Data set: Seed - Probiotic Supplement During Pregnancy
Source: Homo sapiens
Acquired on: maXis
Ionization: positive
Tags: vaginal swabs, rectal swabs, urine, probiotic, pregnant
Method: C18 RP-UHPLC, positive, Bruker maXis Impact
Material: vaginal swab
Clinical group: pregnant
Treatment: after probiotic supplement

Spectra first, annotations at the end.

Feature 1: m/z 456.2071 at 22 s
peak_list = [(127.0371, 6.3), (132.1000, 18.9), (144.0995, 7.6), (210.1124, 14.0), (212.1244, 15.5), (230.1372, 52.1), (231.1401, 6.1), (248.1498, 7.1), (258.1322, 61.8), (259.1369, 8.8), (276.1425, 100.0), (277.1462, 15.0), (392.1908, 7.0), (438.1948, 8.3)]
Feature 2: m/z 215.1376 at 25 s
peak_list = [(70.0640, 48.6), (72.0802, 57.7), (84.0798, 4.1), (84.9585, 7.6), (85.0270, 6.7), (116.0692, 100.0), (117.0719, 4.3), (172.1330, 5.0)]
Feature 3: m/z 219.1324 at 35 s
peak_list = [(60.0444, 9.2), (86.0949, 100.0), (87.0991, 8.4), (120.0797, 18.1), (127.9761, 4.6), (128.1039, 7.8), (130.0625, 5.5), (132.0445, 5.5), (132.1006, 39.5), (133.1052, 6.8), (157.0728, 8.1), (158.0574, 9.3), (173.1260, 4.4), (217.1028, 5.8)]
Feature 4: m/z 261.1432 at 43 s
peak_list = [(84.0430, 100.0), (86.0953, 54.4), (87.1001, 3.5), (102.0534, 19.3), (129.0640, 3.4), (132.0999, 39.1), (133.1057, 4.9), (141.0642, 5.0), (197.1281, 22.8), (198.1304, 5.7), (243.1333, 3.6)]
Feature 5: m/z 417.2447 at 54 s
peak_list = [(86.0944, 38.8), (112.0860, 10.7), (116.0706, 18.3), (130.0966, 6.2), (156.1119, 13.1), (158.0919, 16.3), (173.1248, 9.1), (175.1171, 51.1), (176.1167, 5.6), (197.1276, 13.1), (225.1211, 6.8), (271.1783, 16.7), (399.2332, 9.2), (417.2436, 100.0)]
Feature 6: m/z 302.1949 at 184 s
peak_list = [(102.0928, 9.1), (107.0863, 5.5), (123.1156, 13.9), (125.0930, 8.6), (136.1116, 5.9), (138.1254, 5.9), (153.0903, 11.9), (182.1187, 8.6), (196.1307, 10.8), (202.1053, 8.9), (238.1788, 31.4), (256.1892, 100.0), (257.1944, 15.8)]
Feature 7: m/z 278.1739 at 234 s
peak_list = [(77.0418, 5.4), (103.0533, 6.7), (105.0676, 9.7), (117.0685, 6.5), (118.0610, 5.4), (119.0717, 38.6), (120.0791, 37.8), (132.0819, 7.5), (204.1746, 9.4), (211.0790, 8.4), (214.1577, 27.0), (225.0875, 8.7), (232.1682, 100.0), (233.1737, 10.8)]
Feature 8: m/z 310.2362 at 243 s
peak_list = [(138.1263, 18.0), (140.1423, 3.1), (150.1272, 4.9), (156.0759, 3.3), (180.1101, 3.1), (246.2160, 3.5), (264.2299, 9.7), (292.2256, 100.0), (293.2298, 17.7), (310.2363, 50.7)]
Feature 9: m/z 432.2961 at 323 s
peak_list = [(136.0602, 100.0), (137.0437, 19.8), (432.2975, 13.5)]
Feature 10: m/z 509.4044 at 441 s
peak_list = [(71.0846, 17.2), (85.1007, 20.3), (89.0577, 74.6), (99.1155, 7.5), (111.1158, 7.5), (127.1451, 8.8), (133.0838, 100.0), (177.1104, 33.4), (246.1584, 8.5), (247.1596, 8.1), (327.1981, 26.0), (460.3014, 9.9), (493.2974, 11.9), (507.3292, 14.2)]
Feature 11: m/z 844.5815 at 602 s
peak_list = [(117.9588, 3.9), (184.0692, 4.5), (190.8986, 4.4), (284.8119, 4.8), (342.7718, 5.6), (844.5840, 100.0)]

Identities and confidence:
1 (456.2071): Level 3: related to the [M+H]+ ion of a known compound, CC(C)CC(NC(C=O)C(O)C(O)C(O)CO)C(=O)O, with +C6H10O5 (+162.0528 Da). Formula C18H33NO12, [M+H]+. The formula is firmer than the structure.
Peak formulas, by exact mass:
  127.0371: C6H7O3+
  132.1000: C6H14NO2+
  210.1124: C11H16NO3+
  212.1244: C11H18NO3+
  230.1372: C11H20NO4+
  258.1322: C12H20NO5+ (loss of C6H14O7)
  276.1425: C12H22NO6+ (loss of C6H12O6)
  392.1908: C17H30NO9+ (loss of CH2O2 + H2O)
  438.1948: C18H32NO11+ (loss of H2O)
2 (215.1376): [M+H]+, C10H18N2O3, CC(C)C(N)C(=O)N1CCCC1C(=O)O, Valylproline [level 2].
Peak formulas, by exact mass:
  70.0640: C4H8N+ pyrrolinium (proline/pyrrolidine immonium)
  72.0802: C4H10N+ valine immonium
  84.0798: C5H10N+ (loss of C5H9NO3)
  116.0692: C5H10NO2+ from *N1CCCC1C(=O)O
3 (219.1324): Likely formula C9H18N2O4 ([M+H]+, ion C9H19N2O4+).
Peak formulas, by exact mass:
  60.0444: C2H6NO+ (loss of C7H13NO3)
  86.0949: C5H12N+ (loss of C4H7NO4)
  120.0797: C8H10N+ (loss of CH9NO4)
  128.1039: C7H14NO+ (loss of C2H5NO3)
  130.0625: C9H8N+ (loss of H11NO4)
  132.1006: C6H14NO2+ (loss of C3H5NO2)
  173.1260: C8H17N2O2+ (loss of CH2O2)
Ranked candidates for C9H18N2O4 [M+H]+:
  0.30 Serylleucine, CC(C)CC(NC(=O)C(N)CO)C(=O)O
  0.06 Ser-Ile, CCC(C)C(NC(=O)C(N)CO)C(=O)O
  0.64 other
4 (261.1432): Likely formula C11H20N2O5 ([M+H]+, ion C11H21N2O5+).
Peak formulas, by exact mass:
  84.0430: C4H6NO+ (loss of C7H15NO4)
  86.0953: C5H12N+ (loss of C6H9NO5)
  102.0534: C4H8NO2+ (loss of C7H13NO3)
  132.0999: C6H14NO2+ (loss of C5H7NO3)
  141.0642: C6H9N2O2+ (loss of C5H12O3)
  197.1281: C10H17N2O2+ (loss of CH2O2 + H2O)
Ranked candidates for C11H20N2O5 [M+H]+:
  0.50 Glu-Leu, CC(C)CC(NC(=O)C(N)CCC(=O)O)C(=O)O
  0.04 glutamylisoleucine, CCC(C)C(NC(=O)C(N)CCC(=O)O)C(=O)O
  0.46 other
5 (417.2447): Ion formula C17H33N6O6+; adduct and structure open.
Peak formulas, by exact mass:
  86.0944: C5H12N+
  112.0860: C5H10N3+
  116.0706: C5H10NO2+
  130.0966: C5H12N3O+
  156.1119: C7H14N3O+
  158.0919: C6H12N3O2+
  175.1171: C6H15N4O2+
  176.1167: C10H14N3+
  197.1276: C10H17N2O2+
  225.1211: C11H17N2O3+ (loss of C6H16N4O3)
  399.2332: C17H31N6O5+ (loss of H2O)
  417.2436: C17H33N6O6+ precursor
6 (302.1949): Likely formula C15H27NO5 ([M+H]+, ion C15H28NO5+).
Peak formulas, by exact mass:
  123.1156: C9H15+ (loss of C6H13NO5)
  125.0930: C8H13O+ (loss of C7H15NO4)
  136.1116: C9H14N+ (loss of C6H14O5)
  138.1254: C9H16N+ (loss of C6H12O5)
  153.0903: C9H13O2+ (loss of C6H15NO3)
  196.1307: C11H18NO2+ (loss of C4H10O3)
  202.1053: C9H16NO4+ (loss of C6H12O)
  238.1788: C14H24NO2+ (loss of CH2O2 + H2O)
  256.1892: C14H26NO3+ (loss of CH2O2)
7 (278.1739): Likely formula C16H23NO3 ([M+H]+, ion C16H24NO3+). Likely class: Carboxylic acids and derivatives. (p = 0.96).
Peak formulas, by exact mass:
  103.0533: C8H7+ (loss of C8H17NO3)
  105.0676: C8H9+ (loss of C8H15NO3)
  117.0685: C9H9+ (loss of C7H15NO3)
  120.0791: C8H10N+ (loss of C8H14O3)
  204.1746: C14H22N+ (loss of C2H2O3)
  214.1577: C15H20N+ (loss of CH2O2 + H2O)
  232.1682: C15H22NO+ (loss of CH2O2)
Ranked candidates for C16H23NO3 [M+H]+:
  0.18 CCCCCC(=O)CNC(Cc1ccccc1)C(=O)O (in silico)
  0.82 other
8 (310.2362): Ion formula C18H32NO3+; adduct and structure open. (p = 0.99).
Peak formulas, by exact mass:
  138.1263: C9H16N+ (loss of C9H16O3)
  150.1272: C10H16N+ (loss of C8H16O3)
  264.2299: C17H30NO+ (loss of CH2O2)
  292.2256: C18H30NO2+ (loss of H2O)
  310.2363: C18H32NO3+ precursor
9 (432.2961): Likely formula C23H37N5O3 ([M+H]+, ion C23H38N5O3+).
Peak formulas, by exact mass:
  136.0602: C5H6N5+
  137.0437: C5H5N4O+
  432.2975: C23H38N5O3+ precursor
Ranked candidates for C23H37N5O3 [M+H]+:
  0.15 O=C(O)CCCCCCCCCCCCCCCCC(=O)Nc1ncnc2nc[nH]c12 (in silico)
  0.85 other
10 (509.4044): Likely formula C27H56O8 ([M+H]+, ion C27H57O8+).
Peak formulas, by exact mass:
  71.0846: C5H11+
  85.1007: C6H13+
  99.1155: C7H15+
  111.1158: C8H15+
  127.1451: C9H19+
  327.1981: C14H31O8+ (loss of C13H26)
Ranked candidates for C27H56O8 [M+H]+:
  0.17 CCCCCCCCCCCCCOCCOCCOCCOCCOCCOCCOCCO
  0.08 CCCCCCCCCCCC(C)OCCOCCOCCOCCOCCOCCOCCO (in silico)
  0.04 CC(C)CCCCCCCCCCOCCOCCOCCOCCOCCOCCOCCO
  0.71 other
11 (844.5815): Formula only (level 4): ion C49H83NO8P+; adduct uncertain.
